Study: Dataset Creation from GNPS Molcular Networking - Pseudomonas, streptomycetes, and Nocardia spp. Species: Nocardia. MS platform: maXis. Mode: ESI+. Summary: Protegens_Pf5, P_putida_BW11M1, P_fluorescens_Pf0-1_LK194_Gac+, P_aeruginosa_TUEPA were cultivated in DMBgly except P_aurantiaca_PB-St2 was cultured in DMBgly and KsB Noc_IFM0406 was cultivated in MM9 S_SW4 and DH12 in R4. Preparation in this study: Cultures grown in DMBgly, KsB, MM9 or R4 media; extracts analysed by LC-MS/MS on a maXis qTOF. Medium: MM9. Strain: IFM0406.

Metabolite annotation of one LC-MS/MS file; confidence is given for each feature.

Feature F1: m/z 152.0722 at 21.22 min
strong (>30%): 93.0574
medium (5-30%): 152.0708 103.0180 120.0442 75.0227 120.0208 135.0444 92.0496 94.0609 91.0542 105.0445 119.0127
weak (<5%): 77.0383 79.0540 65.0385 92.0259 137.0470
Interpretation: Composition C8H10NO2+; not identified further. Confidence 1.00.
Peak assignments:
- 152.0708 precursor
- 135.0444 C8H7O2+ (loss of NH3)
- 120.0442 C7H6NO+ (loss of CH4O)
- 120.0208 C7H4O2+•
- 93.0574 C6H7N+•
- 92.0496 C6H6N+ (loss of C2H4O2)
- 91.0542 C7H7+ (loss of CH3NO2)

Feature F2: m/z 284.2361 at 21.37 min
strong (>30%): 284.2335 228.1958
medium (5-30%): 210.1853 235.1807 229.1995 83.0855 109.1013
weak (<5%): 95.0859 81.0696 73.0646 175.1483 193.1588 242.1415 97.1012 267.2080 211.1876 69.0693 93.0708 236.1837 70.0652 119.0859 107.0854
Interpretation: Likely formula C15H29N3O2 ([M+H]+, ion C15H30N3O2+). Confidence 0.85.
Peak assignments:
- 284.2335 precursor
- 267.2080 C15H27N2O2+ (loss of NH3)
- 235.1807 C14H23N2O+ (loss of CH7NO)
- 228.1958 C13H26NO2+ (loss of C2H4N2)
- 210.1853 C13H24NO+ (loss of C2H6N2O)
- 193.1588 C13H21O+ (loss of C2H9N3O)
- 175.1483 C13H19+
- 109.1013 C8H13+
- 97.1012 C7H13+
- 95.0859 C7H11+
- 93.0708 C7H9+
- 83.0855 C6H11+
- 81.0696 C6H9+
- 73.0646 C4H9O+
- 69.0693 C5H9+

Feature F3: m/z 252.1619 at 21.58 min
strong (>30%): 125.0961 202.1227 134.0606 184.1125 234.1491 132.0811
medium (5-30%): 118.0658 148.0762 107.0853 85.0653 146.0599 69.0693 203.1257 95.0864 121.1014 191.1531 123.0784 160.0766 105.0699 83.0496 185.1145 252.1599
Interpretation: Likely formula C14H21NO3 ([M+H]+, ion C14H22NO3+). Confidence 0.82.
Peak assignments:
- 252.1599 precursor
- 234.1491 C14H20NO2+ (loss of H2O)
- 202.1227 C13H16NO+ (loss of CH6O2)
- 184.1125 C13H14N+ (loss of CH8O3)
- 148.0762 C9H10NO+
- 134.0606 C8H8NO+
- 132.0811 C9H10N+
- 125.0961 C8H13O+
- 121.1014 C9H13+
- 118.0658 C8H8N+
- 107.0853 C8H11+
- 105.0699 C8H9+
- 95.0864 C7H11+
- 85.0653 C5H9O+
- 83.0496 C5H7O+
- 69.0693 C5H9+

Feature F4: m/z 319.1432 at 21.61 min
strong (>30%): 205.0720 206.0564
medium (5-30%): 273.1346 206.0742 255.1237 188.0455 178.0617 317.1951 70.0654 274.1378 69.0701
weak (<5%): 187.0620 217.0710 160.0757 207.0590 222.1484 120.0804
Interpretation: Likely formula C15H18N4O4 ([M+H]+, ion C15H19N4O4+). Confidence 0.94.
Possible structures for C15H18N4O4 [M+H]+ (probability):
- CCC(C)C(NC(=O)c1ccc2nc(C)[nH]c(=O)c2n1)C(=O)O (in silico) 15%
- something else 85%
Peak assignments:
- 273.1346 C14H17N4O2+ (loss of CH2O2)
- 255.1237 C14H15N4O+ (loss of CH2O2 + H2O)
- 217.0710 C10H9N4O2+
- 206.0564 C9H8N3O3+
- 205.0720 C9H9N4O2+
- 188.0455 C9H6N3O2+
- 187.0620 C9H7N4O+
- 178.0617 C8H8N3O2+
- 70.0654 C4H8N+
- 69.0701 C5H9+

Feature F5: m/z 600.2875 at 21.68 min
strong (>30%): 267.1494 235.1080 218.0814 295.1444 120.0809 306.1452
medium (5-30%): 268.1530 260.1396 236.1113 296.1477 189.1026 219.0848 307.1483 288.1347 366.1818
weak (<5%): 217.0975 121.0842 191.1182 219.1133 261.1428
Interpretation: Likely formula C33H37N5O6 ([M+H]+, ion C33H38N5O6+). Confidence 0.99.
Peak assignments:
- 366.1818 C21H24N3O3+
- 306.1452 C15H20N3O4+
- 295.1444 C18H19N2O2+
- 288.1347 C15H18N3O3+
- 267.1494 C17H19N2O+
- 260.1396 C14H18N3O2+
- 235.1080 C12H15N2O3+
- 218.0814 C12H12NO3+
- 217.0975 C12H13N2O2+
- 189.1026 C11H13N2O+
- 120.0809 C8H10N+

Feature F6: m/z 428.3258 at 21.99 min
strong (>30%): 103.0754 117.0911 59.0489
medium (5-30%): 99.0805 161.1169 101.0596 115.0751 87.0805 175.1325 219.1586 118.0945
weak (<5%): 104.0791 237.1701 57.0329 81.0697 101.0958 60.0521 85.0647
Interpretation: Likely formula C20H42O8 ([M+NH4]+, ion C20H46NO8+). Confidence 0.98.
Peak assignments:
- 219.1586 C11H23O4+
- 175.1325 C9H19O3+
- 161.1169 C8H17O3+
- 117.0911 C6H13O2+
- 115.0751 C6H11O2+
- 103.0754 C5H11O2+
- 101.0596 C5H9O2+
- 99.0805 C6H11O+
- 87.0805 C5H11O+
- 59.0489 C3H7O+

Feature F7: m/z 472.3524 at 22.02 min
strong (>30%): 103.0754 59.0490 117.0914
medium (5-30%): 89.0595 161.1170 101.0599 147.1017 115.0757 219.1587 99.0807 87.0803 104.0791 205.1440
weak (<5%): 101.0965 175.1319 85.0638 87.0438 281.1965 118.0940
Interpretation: Likely formula C22H46O9 ([M+NH4]+, ion C22H50NO9+). Confidence 0.93.
Peak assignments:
- 219.1587 C11H23O4+
- 205.1440 C10H21O4+
- 161.1170 C8H17O3+
- 147.1017 C7H15O3+
- 117.0914 C6H13O2+
- 115.0757 C6H11O2+
- 103.0754 C5H11O2+
- 101.0599 C5H9O2+
- 99.0807 C6H11O+
- 89.0595 C4H9O2+
- 87.0803 C5H11O+
- 59.0490 C3H7O+

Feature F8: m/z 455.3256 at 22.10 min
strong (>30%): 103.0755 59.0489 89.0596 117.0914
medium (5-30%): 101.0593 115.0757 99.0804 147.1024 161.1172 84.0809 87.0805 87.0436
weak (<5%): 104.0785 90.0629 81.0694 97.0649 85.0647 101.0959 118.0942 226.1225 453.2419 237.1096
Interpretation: Composition C22H47O9+; not identified further. Confidence 0.97.
Peak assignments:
- 161.1172 C8H17O3+
- 147.1024 C7H15O3+
- 117.0914 C6H13O2+
- 115.0757 C6H11O2+
- 103.0755 C5H11O2+
- 101.0593 C5H9O2+
- 99.0804 C6H11O+
- 89.0596 C4H9O2+
- 87.0805 C5H11O+
- 87.0436 C4H7O2+
- 59.0489 C3H7O+

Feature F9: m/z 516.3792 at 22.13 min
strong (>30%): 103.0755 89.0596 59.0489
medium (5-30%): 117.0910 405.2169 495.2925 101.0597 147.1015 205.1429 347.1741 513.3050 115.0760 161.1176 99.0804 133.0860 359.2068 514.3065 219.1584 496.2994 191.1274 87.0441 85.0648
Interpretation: Likely formula C24H50O10 ([M+NH4]+, ion C24H54NO10+). Confidence 0.91.
Peak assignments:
- 219.1584 C11H23O4+
- 205.1429 C10H21O4+
- 191.1274 C9H19O4+
- 161.1176 C8H17O3+
- 147.1015 C7H15O3+
- 133.0860 C6H13O3+
- 117.0910 C6H13O2+
- 115.0760 C6H11O2+
- 103.0755 C5H11O2+
- 101.0597 C5H9O2+
- 99.0804 C6H11O+
- 89.0596 C4H9O2+
- 87.0441 C4H7O2+
- 85.0648 C5H9O+
- 59.0489 C3H7O+

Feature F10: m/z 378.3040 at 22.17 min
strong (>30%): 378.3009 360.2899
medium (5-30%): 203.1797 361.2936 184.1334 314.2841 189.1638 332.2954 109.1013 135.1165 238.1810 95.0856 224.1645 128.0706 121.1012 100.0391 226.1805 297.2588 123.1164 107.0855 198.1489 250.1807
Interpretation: Composition C23H40NO3+; not identified further. Confidence 0.99.
Peak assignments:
- 378.3009 precursor
- 360.2899 C23H38NO2+ (loss of H2O)
- 332.2954 C22H38NO+ (loss of CH2O2)
- 314.2841 C22H36N+ (loss of CH2O2 + H2O)
- 297.2588 C22H33+ (loss of CH7NO3)
- 250.1807 C15H24NO2+
- 238.1810 C14H24NO2+
- 226.1805 C13H24NO2+
- 224.1645 C13H22NO2+
- 203.1797 C15H23+
- 198.1489 C11H20NO2+
- 189.1638 C14H21+
- 184.1334 C10H18NO2+
- 135.1165 C10H15+
- 128.0706 C6H10NO2+
- 123.1164 C9H15+
- 121.1012 C9H13+
- 109.1013 C8H13+
- 107.0855 C8H11+
- 100.0391 C4H6NO2+
- 95.0856 C7H11+

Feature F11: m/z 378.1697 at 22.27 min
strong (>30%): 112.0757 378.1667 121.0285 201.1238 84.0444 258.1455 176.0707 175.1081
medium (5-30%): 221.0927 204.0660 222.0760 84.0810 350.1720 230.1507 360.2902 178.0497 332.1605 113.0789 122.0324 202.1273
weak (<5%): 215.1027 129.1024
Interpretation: Likely formula C18H23N3O6 ([M+H]+, ion C18H24N3O6+). Class: Carboxylic acids and derivatives. Confidence 0.81.
Possible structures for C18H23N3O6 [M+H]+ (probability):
- CC1OC(c2ccccc2O)=NC1C(=O)NC(CCCCNC=O)C(=O)O (in silico) 12%
- something else 88%
Peak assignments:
- 378.1667 precursor
- 350.1720 C17H24N3O5+ (loss of CO)
- 332.1605 C17H22N3O4+ (loss of CH2O2)
- 258.1455 C11H20N3O4+
- 230.1507 C10H20N3O3+
- 222.0760 C11H12NO4+
- 221.0927 C11H13N2O3+
- 215.1027 C9H15N2O4+
- 204.0660 C11H10NO3+
- 201.1238 C9H17N2O3+
- 178.0497 C9H8NO3+
- 176.0707 C10H10NO2+
- 175.1081 C7H15N2O3+
- 129.1024 C6H13N2O+
- 121.0285 C7H5O2+
- 112.0757 C6H10NO+
- 84.0810 C5H10N+
- 84.0444 C4H6NO+

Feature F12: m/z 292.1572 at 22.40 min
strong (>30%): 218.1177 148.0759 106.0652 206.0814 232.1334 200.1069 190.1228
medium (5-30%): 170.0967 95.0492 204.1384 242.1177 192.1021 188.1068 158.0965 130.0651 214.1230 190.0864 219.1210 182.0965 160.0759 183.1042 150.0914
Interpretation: Likely formula C16H21NO4 ([M+H]+, ion C16H22NO4+). Confidence 0.99.
Possible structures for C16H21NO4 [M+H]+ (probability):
- Obscurolide A4, COCc1ccc(NC2CC(=O)OC2C=CC(C)O)cc1 26%
- Obscurolide-B4, CC=CC(O)C1OC(=O)CC1Nc1ccc(COC)cc1 9%
- something else 65%
Peak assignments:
- 242.1177 C15H16NO2+ (loss of CH6O2)
- 232.1334 C14H18NO2+ (loss of C2H4O2)
- 218.1177 C13H16NO2+ (loss of C3H6O2)
- 214.1230 C14H16NO+ (loss of C2H6O3)
- 206.0814 C11H12NO3+ (loss of C5H10O)
- 204.1384 C13H18NO+ (loss of C3H4O3)
- 200.1069 C13H14NO+ (loss of C3H8O3)
- 192.1021 C11H14NO2+
- 190.1228 C12H16NO+
- 190.0864 C11H12NO2+
- 188.1068 C12H14NO+
- 182.0965 C13H12N+
- 170.0967 C12H12N+
- 160.0759 C10H10NO+
- 158.0965 C11H12N+
- 150.0914 C9H12NO+
- 148.0759 C9H10NO+
- 130.0651 C9H8N+
- 106.0652 C7H8N+
- 95.0492 C6H7O+

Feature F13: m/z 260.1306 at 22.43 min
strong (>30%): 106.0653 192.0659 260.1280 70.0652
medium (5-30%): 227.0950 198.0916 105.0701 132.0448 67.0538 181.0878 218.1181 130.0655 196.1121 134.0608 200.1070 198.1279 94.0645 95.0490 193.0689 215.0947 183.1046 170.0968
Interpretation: Likely formula C15H17NO3 ([M+H]+, ion C15H18NO3+). Confidence 0.85.
Peak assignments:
- 260.1280 precursor
- 227.0950 C14H13NO2+•
- 218.1181 C13H16NO2+ (loss of C2H2O)
- 215.0947 C13H13NO2+•
- 200.1070 C13H14NO+ (loss of C2H4O2)
- 198.1279 C14H16N+ (loss of CH2O3)
- 198.0916 C13H12NO+ (loss of C2H6O2)
- 196.1121 C14H14N+ (loss of CH2O2 + H2O)
- 192.0659 C10H10NO3+ (loss of C5H8)
- 183.1046 C13H13N+•
- 181.0878 C13H11N+•
- 170.0968 C12H12N+ (loss of C3H6O3)
- 134.0608 C8H8NO+
- 132.0448 C8H6NO+
- 130.0655 C9H8N+
- 106.0653 C7H8N+
- 105.0701 C8H9+
- 95.0490 C6H7O+
- 94.0645 C6H8N+
- 70.0652 C4H8N+
- 67.0538 C5H7+

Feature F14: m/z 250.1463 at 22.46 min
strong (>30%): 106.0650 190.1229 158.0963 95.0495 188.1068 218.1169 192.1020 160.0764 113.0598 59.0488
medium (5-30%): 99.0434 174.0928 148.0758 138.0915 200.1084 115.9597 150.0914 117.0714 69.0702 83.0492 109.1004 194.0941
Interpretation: Composition C14H20NO3+; not identified further. Confidence 0.97.
Peak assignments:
- 218.1169 C13H16NO2+ (loss of CH4O)
- 200.1084 C13H14NO+ (loss of CH6O2)
- 194.0941 C11H14O3+•
- 192.1020 C11H14NO2+ (loss of C3H6O)
- 190.1229 C12H16NO+ (loss of C2H4O2)
- 188.1068 C12H14NO+ (loss of C2H6O2)
- 160.0764 C10H10NO+ (loss of C4H10O2)
- 158.0963 C11H12N+ (loss of C3H8O3)
- 150.0914 C9H12NO+
- 148.0758 C9H10NO+
- 138.0915 C8H12NO+
- 113.0598 C6H9O2+
- 109.1004 C8H13+
- 106.0650 C7H8N+
- 99.0434 C5H7O2+
- 95.0495 C6H7O+
- 83.0492 C5H7O+
- 69.0702 C5H9+
- 59.0488 C3H7O+

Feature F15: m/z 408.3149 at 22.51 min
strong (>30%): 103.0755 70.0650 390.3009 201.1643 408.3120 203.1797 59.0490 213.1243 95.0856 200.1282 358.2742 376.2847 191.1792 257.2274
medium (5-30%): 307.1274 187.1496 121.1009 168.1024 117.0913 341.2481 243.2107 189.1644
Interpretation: Likely formula C24H41NO4 ([M+H]+, ion C24H42NO4+). Confidence 0.99.
Peak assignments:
- 408.3120 precursor
- 390.3009 C24H40NO3+ (loss of H2O)
- 376.2847 C23H38NO3+ (loss of CH4O)
- 358.2742 C23H36NO2+ (loss of CH6O2)
- 341.2481 C23H33O2+ (loss of CH9NO2)
- 257.2274 C19H29+
- 243.2107 C18H27+
- 203.1797 C15H23+
- 201.1643 C15H21+
- 200.1282 C10H18NO3+
- 191.1792 C14H23+
- 189.1644 C14H21+
- 187.1496 C14H19+
- 168.1024 C9H14NO2+
- 121.1009 C9H13+
- 117.0913 C6H13O2+
- 103.0755 C5H11O2+
- 95.0856 C7H11+
- 70.0650 C4H8N+
- 59.0490 C3H7O+

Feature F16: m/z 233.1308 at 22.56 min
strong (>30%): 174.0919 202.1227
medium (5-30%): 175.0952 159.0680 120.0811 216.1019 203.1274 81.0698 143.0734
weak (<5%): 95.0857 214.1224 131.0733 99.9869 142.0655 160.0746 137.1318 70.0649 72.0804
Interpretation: [M+H]+ of C13H16N2O2. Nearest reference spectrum Melatonin, COc1ccc2[nH]cc(CCNC(C)=O)c2c1; the fit is partial, so an isomer is as likely. The spectrum does not separate it from Aminoglutethimide (CCC1(c2ccc(N)cc2)CCC(=O)NC1=O).
Peak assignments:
- 216.1019 C13H14NO2+ (loss of NH3)
- 174.0919 C11H12NO+ (loss of C2H5NO)
- 159.0680 C10H9NO+•
- 142.0655 C10H8N+ (loss of C3H9NO2)

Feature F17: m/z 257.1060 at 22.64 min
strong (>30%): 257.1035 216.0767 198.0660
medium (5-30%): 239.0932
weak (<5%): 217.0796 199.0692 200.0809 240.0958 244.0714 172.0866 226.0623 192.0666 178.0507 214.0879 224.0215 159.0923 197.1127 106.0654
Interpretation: Composition C13H13N4O2+; not identified further. Confidence 1.00.
Peak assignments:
- 257.1035 precursor
- 239.0932 C13H11N4O+ (loss of H2O)
- 216.0767 C11H10N3O2+ (loss of C2H3N)
- 200.0809 C11H10N3O+ (loss of C2H3NO)
- 198.0660 C11H8N3O+ (loss of C2H5NO)
- 172.0866 C10H10N3+ (loss of C3H3NO2)

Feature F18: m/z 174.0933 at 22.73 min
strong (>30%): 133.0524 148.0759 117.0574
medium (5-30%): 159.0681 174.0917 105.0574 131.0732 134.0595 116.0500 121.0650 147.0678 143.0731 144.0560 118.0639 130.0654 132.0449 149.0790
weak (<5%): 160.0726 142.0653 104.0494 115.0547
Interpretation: Composition C11H12NO+; not identified further. Confidence 0.99.
Peak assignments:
- 174.0917 precursor
- 159.0681 C10H9NO+•
- 148.0759 C9H10NO+ (loss of C2H2)
- 134.0595 C8H8NO+ (loss of C3H4)
- 133.0524 C8H7NO+•
- 132.0449 C8H6NO+ (loss of C3H6)
- 131.0732 C9H9N+•
- 130.0654 C9H8N+ (loss of C2H4O)
- 121.0650 C8H9O+ (loss of C3H3N)
- 117.0574 C8H7N+•
- 116.0500 C8H6N+ (loss of C3H6O)
- 105.0574 C7H7N+•

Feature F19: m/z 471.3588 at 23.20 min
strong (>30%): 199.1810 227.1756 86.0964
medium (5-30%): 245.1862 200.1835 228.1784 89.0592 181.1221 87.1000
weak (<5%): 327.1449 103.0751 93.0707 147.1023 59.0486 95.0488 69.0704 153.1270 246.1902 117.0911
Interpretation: Likely formula C24H46N4O5 ([M+H]+, ion C24H47N4O5+). Confidence 0.95.
Peak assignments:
- 245.1862 C12H25N2O3+
- 227.1756 C12H23N2O2+
- 199.1810 C11H23N2O+
- 181.1221 C11H17O2+
- 103.0751 C5H11O2+
- 86.0964 C5H12N+

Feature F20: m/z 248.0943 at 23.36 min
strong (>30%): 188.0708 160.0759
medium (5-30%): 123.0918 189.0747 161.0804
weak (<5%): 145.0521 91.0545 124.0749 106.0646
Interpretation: Likely formula C13H13NO4 ([M+H]+, ion C13H14NO4+). Confidence 0.96.
Peak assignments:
- 188.0708 C11H10NO2+ (loss of C2H4O2)
- 160.0759 C10H10NO+ (loss of C3H4O3)

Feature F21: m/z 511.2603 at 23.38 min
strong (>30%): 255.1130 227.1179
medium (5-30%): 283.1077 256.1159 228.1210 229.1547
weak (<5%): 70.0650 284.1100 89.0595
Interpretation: Likely formula C27H34N4O6 ([M+H]+, ion C27H35N4O6+). Confidence 0.95.
Peak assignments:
- 283.1077 C16H15N2O3+
- 255.1130 C15H15N2O2+
- 229.1547 C11H21N2O3+
- 227.1179 C14H15N2O+
- 70.0650 C4H8N+

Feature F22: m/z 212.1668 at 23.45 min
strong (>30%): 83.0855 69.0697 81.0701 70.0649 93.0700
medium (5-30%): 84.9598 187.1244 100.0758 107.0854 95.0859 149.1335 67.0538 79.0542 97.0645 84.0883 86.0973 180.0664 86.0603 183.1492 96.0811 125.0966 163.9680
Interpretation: Composition C12H22NO2+; not identified further. Confidence 1.00.
Peak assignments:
- 149.1335 C11H17+ (loss of CH5NO2)
- 125.0966 C8H13O+ (loss of C4H9NO)
- 107.0854 C8H11+
- 100.0758 C5H10NO+
- 97.0645 C6H9O+
- 96.0811 C6H10N+
- 95.0859 C7H11+
- 93.0700 C7H9+
- 86.0973 C5H12N+
- 86.0603 C4H8NO+
- 83.0855 C6H11+
- 81.0701 C6H9+
- 79.0542 C6H7+
- 70.0649 C4H8N+
- 69.0697 C5H9+
- 67.0538 C5H7+

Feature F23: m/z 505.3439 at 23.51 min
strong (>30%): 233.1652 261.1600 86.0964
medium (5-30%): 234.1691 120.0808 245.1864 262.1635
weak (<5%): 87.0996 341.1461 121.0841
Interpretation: Composition C27H45N4O5+; not identified further. Confidence 0.99.
Peak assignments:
- 261.1600 C15H21N2O2+
- 245.1864 C12H25N2O3+
- 233.1652 C14H21N2O+
- 120.0808 C8H10N+
- 86.0964 C5H12N+

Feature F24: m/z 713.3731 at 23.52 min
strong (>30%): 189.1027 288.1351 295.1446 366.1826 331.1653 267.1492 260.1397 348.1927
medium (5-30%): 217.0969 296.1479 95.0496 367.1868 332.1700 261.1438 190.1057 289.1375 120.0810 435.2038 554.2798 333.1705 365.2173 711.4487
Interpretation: Likely formula C39H48N6O7 ([M+H]+, ion C39H49N6O7+). Confidence 0.96.
Peak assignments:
- 366.1826 C21H24N3O3+
- 365.2173 C18H29N4O4+
- 348.1927 C18H26N3O4+
- 295.1446 C18H19N2O2+
- 288.1351 C15H18N3O3+
- 267.1492 C17H19N2O+
- 260.1397 C14H18N3O2+
- 217.0969 C12H13N2O2+
- 189.1027 C11H13N2O+
- 120.0810 C8H10N+
- 95.0496 C6H7O+

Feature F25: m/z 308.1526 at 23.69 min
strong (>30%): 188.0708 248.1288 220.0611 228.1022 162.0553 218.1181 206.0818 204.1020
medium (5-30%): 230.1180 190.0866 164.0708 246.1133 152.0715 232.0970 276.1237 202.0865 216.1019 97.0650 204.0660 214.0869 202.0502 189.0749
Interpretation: Likely formula C16H21NO5 ([M+H]+, ion C16H22NO5+). Confidence 0.99.
Peak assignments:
- 276.1237 C15H18NO4+ (loss of CH4O)
- 248.1288 C14H18NO3+ (loss of C2H4O2)
- 246.1133 C14H16NO3+ (loss of C2H6O2)
- 232.0970 C13H14NO3+ (loss of C3H8O2)
- 230.1180 C14H16NO2+ (loss of C2H6O3)
- 228.1022 C14H14NO2+ (loss of C2H8O3)
- 220.0611 C11H10NO4+ (loss of C5H12O)
- 218.1181 C13H16NO2+ (loss of C3H6O3)
- 216.1019 C13H14NO2+ (loss of C3H8O3)
- 214.0869 C13H12NO2+ (loss of C3H10O3)
- 206.0818 C11H12NO3+
- 204.1020 C12H14NO2+
- 204.0660 C11H10NO3+
- 202.0865 C12H12NO2+
- 190.0866 C11H12NO2+
- 188.0708 C11H10NO2+
- 164.0708 C9H10NO2+
- 162.0553 C9H8NO2+
- 152.0715 C8H10NO2+
- 97.0650 C6H9O+
